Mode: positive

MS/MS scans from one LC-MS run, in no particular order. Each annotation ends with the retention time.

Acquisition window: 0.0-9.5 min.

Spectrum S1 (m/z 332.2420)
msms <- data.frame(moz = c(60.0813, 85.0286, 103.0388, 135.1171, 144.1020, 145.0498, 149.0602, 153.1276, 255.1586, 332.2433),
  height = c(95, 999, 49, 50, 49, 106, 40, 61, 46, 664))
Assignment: Level 3: CAR 10:0;O | C17H33NO5 | [M+H]+. Retention 3.92 min.
Fragment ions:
  60.0813 C3H10N+
  85.0286 C4H5O2+
  103.0388 C4H7O3+
  135.1171 C10H15+
  144.1020 C7H14NO2+
  145.0498 C6H9O4+
  149.0602 C9H9O2+
  153.1276 C10H17O+
  255.1586 C14H23O4+ loss of C3H11NO
  332.2433 precursor

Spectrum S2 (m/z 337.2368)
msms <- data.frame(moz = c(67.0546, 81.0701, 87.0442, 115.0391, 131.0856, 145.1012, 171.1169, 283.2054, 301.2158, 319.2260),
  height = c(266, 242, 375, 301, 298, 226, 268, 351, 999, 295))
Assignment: The ion is C20H33O4+. Retention 4.41 min.
Fragment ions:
  67.0546 C5H7+
  81.0701 C6H9+
  87.0442 C4H7O2+
  115.0391 C5H7O3+
  131.0856 C10H11+
  145.1012 C11H13+
  171.1169 C13H15+
  283.2054 C20H27O+ loss of 3 H2O
  301.2158 C20H29O2+ loss of 2 H2O
  319.2260 C20H31O3+ loss of H2O
Structure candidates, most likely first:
  dinoprost, CCCCCC(O)C=CC1C(O)CC(O)C1CC=CCCCC(=O)O as [M+H-H2O]+ (30%)
  PGB1, CCCCCC(O)C=CC1=C(CCCCCCC(=O)O)C(=O)CC1 as [M+H]+ (26%)
  Prostaglandin F2-alpha 1,11-lactone, CCCCCC(O)C=CC1C2CC(O)C1CC=CCCCC(=O)O2 as [M+H]+ (4%)
  not listed (40%)

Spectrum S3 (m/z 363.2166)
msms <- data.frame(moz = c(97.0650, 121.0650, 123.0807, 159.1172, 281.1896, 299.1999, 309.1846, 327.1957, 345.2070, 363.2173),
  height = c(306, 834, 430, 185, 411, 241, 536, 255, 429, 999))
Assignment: Likely formula C21H30O5 ([M+H]+, ion C21H31O5+). Class: Steroids and steroid derivatives. Retention 4.04 min.
Fragment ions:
  97.0650 C6H9O+
  121.0650 C8H9O+
  123.0807 C8H11O+
  159.1172 C12H15+
  281.1896 C20H25O+ loss of CH6O4
  299.1999 C20H27O2+ loss of CH2O2 + H2O
  309.1846 C21H25O2+ loss of 3 H2O
  327.1957 C21H27O3+ loss of 2 H2O
  345.2070 C21H29O4+ loss of H2O
  363.2173 precursor
Structure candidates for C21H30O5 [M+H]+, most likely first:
  Hydrocortisone, CC12CCC(=O)C=C1CCC1C2C(O)CC2(C)C1CCC2(O)C(=O)CO (13%)
  6-Hydroxycorticosterone, CC12CCC(=O)C=C1C(O)CC1C2C(O)CC2(C)C(C(=O)CO)CCC12 (7%)
  CC12CCC(=O)C=C1CCC1C2C(O)CC2(C=O)C(C(O)CO)CCC12 (6%)
  CC12CCC(=O)C=C1CCC1C2C(O)CC2(C)C(C(=O)C(O)O)CCC12 (5%)
  not listed (69%)

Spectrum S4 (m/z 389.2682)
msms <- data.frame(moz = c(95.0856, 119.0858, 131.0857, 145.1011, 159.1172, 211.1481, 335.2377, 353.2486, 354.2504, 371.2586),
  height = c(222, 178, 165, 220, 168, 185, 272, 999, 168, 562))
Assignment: The ion is C24H37O4+. Class: Steroids and steroid derivatives. Retention 4.39 min.
Fragment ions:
  95.0856 C7H11+
  119.0858 C9H11+
  131.0857 C10H11+
  145.1011 C11H13+
  159.1172 C12H15+
  211.1481 C16H19+
  335.2377 C24H31O+ loss of 3 H2O
  353.2486 C24H33O2+ loss of 2 H2O
  371.2586 C24H35O3+ loss of H2O

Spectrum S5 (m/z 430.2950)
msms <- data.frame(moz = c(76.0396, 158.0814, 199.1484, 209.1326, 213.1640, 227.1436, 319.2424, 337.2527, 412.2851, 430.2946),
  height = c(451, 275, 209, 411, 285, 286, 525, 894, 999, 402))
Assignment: The ion is C26H40NO4+. Class: Steroids and steroid derivatives. Retention 4.49 min.
Fragment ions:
  76.0396 C2H6NO2+
  158.0814 C7H12NO3+
  199.1484 C15H19+
  209.1326 C16H17+
  213.1640 C16H21+
  227.1436 C16H19O+
  319.2424 C24H31+
  337.2527 C24H33O+ loss of C2H7NO3
  412.2851 C26H38NO3+ loss of H2O
  430.2946 precursor

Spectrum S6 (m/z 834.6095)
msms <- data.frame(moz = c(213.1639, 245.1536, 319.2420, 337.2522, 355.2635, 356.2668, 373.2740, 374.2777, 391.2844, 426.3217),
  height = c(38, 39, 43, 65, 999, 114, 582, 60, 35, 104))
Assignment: The ion is C48H84NO10+. Retention 4.94 min.
Fragment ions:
  319.2420 C24H31+
  337.2522 C24H33O+
  355.2635 C24H35O2+
  373.2740 C24H37O3+
  426.3217 C24H44NO5+

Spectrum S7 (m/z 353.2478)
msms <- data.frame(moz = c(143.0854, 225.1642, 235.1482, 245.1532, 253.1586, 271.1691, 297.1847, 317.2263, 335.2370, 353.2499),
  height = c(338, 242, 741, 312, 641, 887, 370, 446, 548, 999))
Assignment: The ion is C24H33O2+. Class: Steroids and steroid derivatives. Retention 4.59 min.
Fragment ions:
  143.0854 C11H11+
  225.1642 C17H21+
  235.1482 C18H19+
  245.1532 C16H21O2+
  253.1586 C18H21O+
  271.1691 C18H23O2+ loss of C6H10
  297.1847 C20H25O2+ loss of C4H8
  317.2263 C24H29+ loss of 2 H2O
  335.2370 C24H31O+ loss of H2O
  353.2499 precursor

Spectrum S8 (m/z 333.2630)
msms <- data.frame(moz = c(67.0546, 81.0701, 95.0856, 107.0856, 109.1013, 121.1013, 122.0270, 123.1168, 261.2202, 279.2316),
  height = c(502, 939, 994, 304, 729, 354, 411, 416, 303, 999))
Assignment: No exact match. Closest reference: 13,14-dihydro Prostaglandin F1-alpha, CCCCCC(O)CCC1C(O)CC(O)C1CCCCCCC(=O)O ([M+H]+ 359.2792), shifted by -26.0157 (-C2H2). That gives C18H36O5 ([M+H]+). Reads as C2H2 fewer. The link is tentative. Retention 4.35 min.
Fragment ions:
  67.0546 C5H7+
  81.0701 C6H9+
  95.0856 C7H11+
  107.0856 C8H11+
  109.1013 C8H13+
  121.1013 C9H13+
  123.1168 C9H15+
  279.2316 C18H31O2+ loss of 3 H2O

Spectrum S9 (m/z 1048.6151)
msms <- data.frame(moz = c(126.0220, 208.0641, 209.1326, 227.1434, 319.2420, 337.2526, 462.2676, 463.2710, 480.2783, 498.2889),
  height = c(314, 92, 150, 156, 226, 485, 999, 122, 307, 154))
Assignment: The ion is C52H94N3O14S2+. This ion alone may not settle the call. Retention 4.19 min.
Fragment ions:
  126.0220 C2H8NO3S+
  208.0641 C7H14NO4S+
  227.1434 C16H19O+
  480.2783 C26H42NO5S+

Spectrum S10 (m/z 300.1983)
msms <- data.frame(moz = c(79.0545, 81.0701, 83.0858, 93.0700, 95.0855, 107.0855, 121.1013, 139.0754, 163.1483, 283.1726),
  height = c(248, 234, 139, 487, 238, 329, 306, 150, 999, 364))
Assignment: The ion is C16H30NO2S+. Retention 4.87 min.
Fragment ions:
  79.0545 C6H7+
  81.0701 C6H9+
  83.0858 C6H11+
  93.0700 C7H9+
  95.0855 C7H11+
  107.0855 C8H11+
  121.1013 C9H13+
  139.0754 C8H11O2+
  163.1483 C12H19+
  283.1726 C16H27O2S+ loss of NH3

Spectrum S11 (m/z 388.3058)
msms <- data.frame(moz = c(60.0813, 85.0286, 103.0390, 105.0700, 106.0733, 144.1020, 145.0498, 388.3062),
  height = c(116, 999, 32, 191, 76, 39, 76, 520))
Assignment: [M+H]+ of CAR 14:0;O, C21H41NO5 (rule-based lipid annotation). Only the carbons, unsaturation and extra oxygens of the chain are known. Retention 5.29 min.
Fragment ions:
  60.0813 C3H10N+
  85.0286 C4H5O2+
  105.0700 C8H9+
  145.0498 C6H9O4+
  388.3062 precursor

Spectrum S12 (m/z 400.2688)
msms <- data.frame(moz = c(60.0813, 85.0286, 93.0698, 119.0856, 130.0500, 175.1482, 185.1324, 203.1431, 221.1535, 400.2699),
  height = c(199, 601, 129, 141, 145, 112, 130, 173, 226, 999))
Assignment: Fragments are those of a acylcarnitine. Mass fits CAR 14:2;O2, C21H37NO6, as [M+H]+. Retention 4.23 min.
Fragment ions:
  60.0813 C3H10N+
  85.0286 C4H5O2+
  93.0698 C7H9+
  119.0856 C9H11+
  130.0500 C5H8NO3+
  175.1482 C13H19+
  185.1324 C14H17+
  203.1431 C14H19O+
  221.1535 C14H21O2+
  400.2699 precursor

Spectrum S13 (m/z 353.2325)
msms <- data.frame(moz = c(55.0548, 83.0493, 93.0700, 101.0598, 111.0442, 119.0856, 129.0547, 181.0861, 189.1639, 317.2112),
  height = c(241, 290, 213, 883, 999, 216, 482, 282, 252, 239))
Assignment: The ion is C20H33O5+. Retention 3.89 min.
Fragment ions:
  55.0548 C4H7+
  83.0493 C5H7O+
  93.0700 C7H9+
  101.0598 C5H9O2+
  111.0442 C6H7O2+
  119.0856 C9H11+
  129.0547 C6H9O3+
  181.0861 C10H13O3+
  189.1639 C14H21+
  317.2112 C20H29O3+ loss of 2 H2O

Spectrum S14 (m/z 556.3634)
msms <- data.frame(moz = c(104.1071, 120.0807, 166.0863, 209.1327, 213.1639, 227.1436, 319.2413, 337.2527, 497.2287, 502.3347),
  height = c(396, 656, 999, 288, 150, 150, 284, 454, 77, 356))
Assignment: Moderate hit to Phe-CA, CC(CCC(=O)NC(Cc1ccccc1)C(=O)O)C1CCC2C3C(O)CC4CC(O)CCC4(C)C3CC(O)C12C; C33H49NO6 as [M+H]+. The formula is firmer than the structure. The isomer Phe-gMCA (CC(CCC(=O)NC(Cc1ccccc1)C(=O)O)C1CCC2C3C(O)C(O)C4CC(O)CCC4(C)C3CCC12C) fits about as well. Retention 5.31 min.
Fragment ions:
  120.0807 C8H10N+
  166.0863 C9H12NO2+
  209.1327 C16H17+
  213.1639 C16H21+
  227.1436 C16H19O+
  319.2413 C24H31+
  337.2527 C24H33O+

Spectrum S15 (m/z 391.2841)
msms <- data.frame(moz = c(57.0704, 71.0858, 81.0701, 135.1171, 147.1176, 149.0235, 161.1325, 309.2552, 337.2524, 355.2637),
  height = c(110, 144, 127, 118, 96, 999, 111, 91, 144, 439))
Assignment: The ion is C24H39O4+. Class: Steroids and steroid derivatives. Retention 4.36 min.
Fragment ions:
  57.0704 C4H9+
  71.0858 C5H11+
  81.0701 C6H9+
  135.1171 C10H15+
  147.1176 C11H15+
  149.0235 C8H5O3+
  161.1325 C12H17+
  337.2524 C24H33O+ loss of 3 H2O
  355.2637 C24H35O2+ loss of 2 H2O

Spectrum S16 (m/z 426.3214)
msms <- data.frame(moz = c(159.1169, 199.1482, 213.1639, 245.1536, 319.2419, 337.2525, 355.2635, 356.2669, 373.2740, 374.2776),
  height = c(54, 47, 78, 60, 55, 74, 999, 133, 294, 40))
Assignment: cholic acid, C24H40O5, [M+NH4]+, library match (level 2). SMILES CC(CCC(=O)O)C1CCC2C3C(O)CC4CC(O)CCC4(C)C3CC(O)C12C. Class: Lipids and lipid-like molecules > Steroids and steroid derivatives. Retention 5.17 min.
Fragment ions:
  159.1169 C12H15+
  199.1482 C15H19+
  213.1639 C16H21+
  337.2525 C24H33O+ loss of H11NO4
  355.2635 C24H35O2+ loss of H9NO3
  373.2740 C24H37O3+ loss of 2 H2O + NH3

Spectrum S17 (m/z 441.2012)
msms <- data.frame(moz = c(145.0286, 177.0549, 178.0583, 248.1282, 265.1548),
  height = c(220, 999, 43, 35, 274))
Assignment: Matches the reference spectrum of Diferuloyl putrescine. Formula C24H28N2O6, ion [M+H]+, structure COc1cc(C=CC(=O)NCCCCNC(=O)C=Cc2ccc(O)c(OC)c2)ccc1O. Compound class: Benzenoids > Phenols. Retention 3.75 min.
Fragment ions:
  145.0286 C9H5O2+
  177.0549 C10H9O3+ feruloyl acylium
  248.1282 C14H18NO3+ from *CCCCNC(=O)C=Cc1ccc(O)c(OC)c1
  265.1548 C14H21N2O3+ from *NCCCCNC(=O)C=Cc1ccc(O)c(OC)c1

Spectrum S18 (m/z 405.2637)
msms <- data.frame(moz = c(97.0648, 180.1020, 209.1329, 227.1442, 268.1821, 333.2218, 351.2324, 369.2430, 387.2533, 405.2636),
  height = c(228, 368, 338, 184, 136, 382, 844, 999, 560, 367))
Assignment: Likely formula C24H36O5 ([M+H]+, ion C24H37O5+). Class: Steroids and steroid derivatives. Retention 4.44 min.
Fragment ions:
  97.0648 C6H9O+
  209.1329 C16H17+
  227.1442 C16H19O+
  268.1821 C19H24O+•
  333.2218 C24H29O+ loss of H8O4
  351.2324 C24H31O2+ loss of 3 H2O
  369.2430 C24H33O3+ loss of 2 H2O
  387.2533 C24H35O4+ loss of H2O
  405.2636 precursor
Structure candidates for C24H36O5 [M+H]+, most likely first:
  12alpha-hydroxy-3,7-diketocholanic acid, CC(CCC(=O)O)C1CCC2C3C(=O)CC4CC(=O)CCC4(C)C3CC(O)C12C (15%)
  3alpha,12alpha-Dihydroxy-6-oxo-5beta-chol-7-en-24-oic Acid, CC(CCC(=O)O)C1CCC2C3=CC(=O)C4CC(O)CCC4(C)C3CC(O)C21C (9%)
  6,7-diketolithocholic acid, CC(CCC(=O)O)C1CCC2C3C(=O)C(=O)C4CC(O)CCC4(C)C3CCC12C (4%)
  3alpha-Hydroxy-1,7-dioxo-5beta-cholan-24-oic Acid, CC(CCC(=O)O)C1CCC2C3C(=O)CC4CC(O)CC(=O)C4(C)C3CCC12C (4%)
  2beta,3beta-Dihydroxy-6-oxo-5alpha-chol-7-en-24-oic acid, CC(CCC(=O)O)C1CCC2C3=CC(=O)C4CC(O)C(O)CC4(C)C3CCC21C (3%)
  not listed (65%)

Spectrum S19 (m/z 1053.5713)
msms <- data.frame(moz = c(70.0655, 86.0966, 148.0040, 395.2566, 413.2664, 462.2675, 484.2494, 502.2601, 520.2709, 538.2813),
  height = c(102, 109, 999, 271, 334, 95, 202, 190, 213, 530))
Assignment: The ion is C52H90N2NaO14S2+. Class: Steroids and steroid derivatives. Retention 4.14 min.
Fragment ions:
  70.0655 C4H8N+
  86.0966 C5H12N+

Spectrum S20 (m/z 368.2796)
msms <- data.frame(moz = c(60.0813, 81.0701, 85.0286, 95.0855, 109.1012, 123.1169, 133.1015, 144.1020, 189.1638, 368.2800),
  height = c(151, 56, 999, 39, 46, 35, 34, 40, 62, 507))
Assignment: Fragments are those of a acylcarnitine. Mass fits CAR 14:2, C21H37NO4, as [M+H]+. Retention 5.30 min.
Fragment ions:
  60.0813 C3H10N+
  81.0701 C6H9+
  85.0286 C4H5O2+
  109.1012 C8H13+
  189.1638 C14H21+
  368.2800 precursor

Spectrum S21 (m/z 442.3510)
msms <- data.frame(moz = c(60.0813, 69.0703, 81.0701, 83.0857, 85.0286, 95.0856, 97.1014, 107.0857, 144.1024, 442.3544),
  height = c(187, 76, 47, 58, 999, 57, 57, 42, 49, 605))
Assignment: Lipid: CAR 18:1;O (C25H47NO5, [M+H]+). Retention 5.28 min.
Fragment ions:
  60.0813 C3H10N+
  69.0703 C5H9+
  81.0701 C6H9+
  83.0857 C6H11+
  85.0286 C4H5O2+
  95.0856 C7H11+
  97.1014 C7H13+
  107.0857 C8H11+
  144.1024 C7H14NO2+
  442.3544 precursor

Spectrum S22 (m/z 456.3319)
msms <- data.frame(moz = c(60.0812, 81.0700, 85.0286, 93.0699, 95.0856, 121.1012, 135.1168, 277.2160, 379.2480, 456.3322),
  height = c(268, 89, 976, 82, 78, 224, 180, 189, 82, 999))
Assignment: CAR 18:2;O2, C25H45NO6, [M+H]+; acylcarnitine by its class-specific fragments. Retention 5.18 min.
Fragment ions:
  60.0812 C3H10N+
  81.0700 C6H9+
  85.0286 C4H5O2+
  93.0699 C7H9+
  95.0856 C7H11+
  121.1012 C9H13+
  135.1168 C10H15+
  277.2160 C18H29O2+
  379.2480 C22H35O5+ loss of C3H11NO
  456.3322 precursor

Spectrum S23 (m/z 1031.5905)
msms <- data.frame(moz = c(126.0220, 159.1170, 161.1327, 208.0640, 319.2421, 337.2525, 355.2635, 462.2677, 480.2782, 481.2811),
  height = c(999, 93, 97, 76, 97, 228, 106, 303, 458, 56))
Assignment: The ion is C52H91N2O14S2+. Class: Steroids and steroid derivatives. Retention 3.64 min.
Fragment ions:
  126.0220 C2H8NO3S+
  159.1170 C12H15+
  161.1327 C12H17+
  208.0640 C7H14NO4S+
  355.2635 C24H35O2+
  462.2677 C26H40NO4S+
  480.2782 C26H42NO5S+
Structure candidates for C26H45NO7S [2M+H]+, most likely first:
  taurohyocholic acid, CC(CCC(=O)NCCS(=O)(=O)O)C1CCC2C3C(O)C(O)C4CC(O)CCC4(C)C3CCC12C (30%)
  not listed (70%)

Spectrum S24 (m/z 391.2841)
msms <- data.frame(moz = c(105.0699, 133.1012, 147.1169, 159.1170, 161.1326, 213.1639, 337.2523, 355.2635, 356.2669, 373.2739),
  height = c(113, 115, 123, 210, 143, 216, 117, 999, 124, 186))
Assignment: Putatively cholic acid (C24H40O5, [M+H-H2O]+): CC(CCC(=O)O)C1CCC2C3C(O)CC4CC(O)CCC4(C)C3CC(O)C12C The spectrum does not separate it from Muricholic acid (CC(CCC(=O)O)C1CCC2C3C(O)C(O)C4CC(O)CCC4(C)C3CCC12C). (Lipids and lipid-like molecules / Steroids and steroid derivatives). Retention 4.90 min.
Fragment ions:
  105.0699 C8H9+
  133.1012 C10H13+
  147.1169 C11H15+
  159.1170 C12H15+
  161.1326 C12H17+
  213.1639 C16H21+
  337.2523 C24H33O+ loss of 3 H2O
  355.2635 C24H35O2+ loss of 2 H2O
  373.2739 C24H37O3+ loss of H2O

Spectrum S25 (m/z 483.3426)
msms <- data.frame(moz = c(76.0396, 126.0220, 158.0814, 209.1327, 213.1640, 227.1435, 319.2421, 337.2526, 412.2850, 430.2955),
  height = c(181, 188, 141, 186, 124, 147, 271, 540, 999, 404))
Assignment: Formula C26H43NO6, ion [M+NH4]+. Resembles glycocholic acid (CC(CCC(=O)NCC(=O)O)C1CCC2C3C(O)CC4CC(O)CCC4(C)C3CC(O)C12C) but not peak for peak; possibly an isomer. (Lipids and lipid-like molecules / Steroids and steroid derivatives). Retention 4.48 min.
Fragment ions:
  76.0396 C2H6NO2+
  158.0814 C7H12NO3+
  209.1327 C16H17+
  213.1640 C16H21+
  227.1435 C16H19O+
  319.2421 C24H31+
  337.2526 C24H33O+
  412.2850 C26H38NO3+ loss of H9NO3
  430.2955 C26H40NO4+ loss of 2 H2O + NH3

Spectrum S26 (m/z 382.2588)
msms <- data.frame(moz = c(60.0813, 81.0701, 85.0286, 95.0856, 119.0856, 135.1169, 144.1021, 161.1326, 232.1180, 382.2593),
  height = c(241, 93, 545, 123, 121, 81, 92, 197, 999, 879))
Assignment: acylcarnitine; CAR 14:3;O; C21H35NO5; [M+H]+. Retention 4.69 min.
Fragment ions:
  60.0813 C3H10N+
  81.0701 C6H9+
  85.0286 C4H5O2+
  95.0856 C7H11+
  119.0856 C9H11+
  135.1169 C10H15+
  144.1021 C7H14NO2+
  161.1326 C12H17+
  232.1180 C10H18NO5+
  382.2593 precursor

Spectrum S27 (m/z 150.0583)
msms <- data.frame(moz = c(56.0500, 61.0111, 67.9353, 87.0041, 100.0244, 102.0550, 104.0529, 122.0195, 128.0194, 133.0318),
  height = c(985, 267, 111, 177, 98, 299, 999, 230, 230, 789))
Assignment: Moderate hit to Methionine, C(=O)(O)C(N)CCSC; C5H11NO2S as [M+H]+. The formula is firmer than the structure. Class: Organic acids and derivatives / Carboxylic acids and derivatives. Retention 5.43 min.
Fragment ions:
  56.0500 C3H6N+ loss of C2H6O2S
  61.0111 C2H5S+ loss of C3H7NO2
  102.0550 C4H8NO2+ loss of CH4S
  104.0529 C4H10NS+ loss of CH2O2
  133.0318 C5H9O2S+ loss of NH3

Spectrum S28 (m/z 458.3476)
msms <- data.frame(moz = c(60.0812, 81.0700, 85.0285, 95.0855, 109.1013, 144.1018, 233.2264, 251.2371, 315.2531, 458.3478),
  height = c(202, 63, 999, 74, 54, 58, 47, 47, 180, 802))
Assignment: Lipid: CAR 18:1;O2 (C25H47NO6, [M+H]+). Retention 5.43 min.
Fragment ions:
  60.0812 C3H10N+
  81.0700 C6H9+
  85.0285 C4H5O2+
  95.0855 C7H11+
  109.1013 C8H13+
  144.1018 C7H14NO2+
  233.2264 C17H29+
  251.2371 C17H31O+
  315.2531 C18H35O4+
  458.3478 precursor

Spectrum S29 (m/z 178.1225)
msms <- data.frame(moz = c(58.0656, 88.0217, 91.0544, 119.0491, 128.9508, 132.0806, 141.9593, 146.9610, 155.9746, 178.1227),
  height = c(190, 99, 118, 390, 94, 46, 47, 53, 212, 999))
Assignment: The ion is C11H16NO+. Retention 5.46 min.
Fragment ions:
  58.0656 C3H8N+
  91.0544 C7H7+ loss of C4H9NO
  119.0491 C8H7O+ loss of C3H9N
  132.0806 C9H10N+ loss of C2H6O
  178.1227 precursor
Structure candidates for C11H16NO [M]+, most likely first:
  trimethyl(phenacyl)azanium, C[N+](C)(C)CC(=O)c1ccccc1 (23%)
  (3-formylphenyl)methyl-trimethylazanium, C[N+](C)(C)Cc1cccc(C=O)c1 (18%)
  (2-formylphenyl)methyl-trimethylazanium, C[N+](C)(C)Cc1ccccc1C=O (17%)
  (4-formylphenyl)methyl-trimethylazanium, C[N+](C)(C)Cc1ccc(C=O)cc1 (4%)
  not listed (38%)

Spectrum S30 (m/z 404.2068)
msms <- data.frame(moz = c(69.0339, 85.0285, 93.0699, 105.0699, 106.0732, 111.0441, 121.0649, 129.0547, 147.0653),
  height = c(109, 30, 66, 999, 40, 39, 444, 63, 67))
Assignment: Likely formula C22H26O6 ([M+NH4]+, ion C22H30NO6+). Retention 5.03 min.
Fragment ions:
  69.0339 C4H5O+
  93.0699 C7H9+
  105.0699 C8H9+
  121.0649 C8H9O+
  129.0547 C6H9O3+
  147.0653 C6H11O4+
Structure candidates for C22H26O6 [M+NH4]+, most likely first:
  Cc1ccc(C2OC3COC(c4ccc(C)cc4)OC3C(C(O)CO)O2)cc1 (47%)
  Cc1ccc(C2OCC(C(O)C(O)C3COC(c4ccc(C)cc4)O3)O2)cc1 (9%)
  Cc1ccccc1C1OC2COC(c3ccccc3C)OC2C(C(O)CO)O1 (4%)
  Cc1ccc(C2OCC(C3OC(c4ccc(C)cc4)OC3C(O)CO)O2)cc1 (3%)
  not listed (37%)

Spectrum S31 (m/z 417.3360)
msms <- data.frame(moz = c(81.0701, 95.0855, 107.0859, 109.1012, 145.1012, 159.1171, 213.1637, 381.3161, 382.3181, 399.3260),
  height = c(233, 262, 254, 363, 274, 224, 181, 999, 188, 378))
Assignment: The ion is C27H45O3+. Class: Steroids and steroid derivatives. Retention 4.44 min.
Fragment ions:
  81.0701 C6H9+
  95.0855 C7H11+
  107.0859 C8H11+
  109.1012 C8H13+
  145.1012 C11H13+
  159.1171 C12H15+
  213.1637 C16H21+
  381.3161 C27H41O+ loss of 2 H2O
  399.3260 C27H43O2+ loss of H2O

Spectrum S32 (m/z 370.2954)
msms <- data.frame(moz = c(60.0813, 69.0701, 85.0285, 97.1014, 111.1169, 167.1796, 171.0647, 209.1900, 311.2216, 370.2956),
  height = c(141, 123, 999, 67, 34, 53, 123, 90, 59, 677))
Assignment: Lipid: CAR 14:1 (C21H39NO4, [M+H]+). Retention 5.48 min.
Fragment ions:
  60.0813 C3H10N+
  69.0701 C5H9+
  85.0285 C4H5O2+
  97.1014 C7H13+
  167.1796 C12H23+
  171.0647 C8H11O4+
  209.1900 C14H25O+
  311.2216 C18H31O4+ loss of C3H9N
  370.2956 precursor
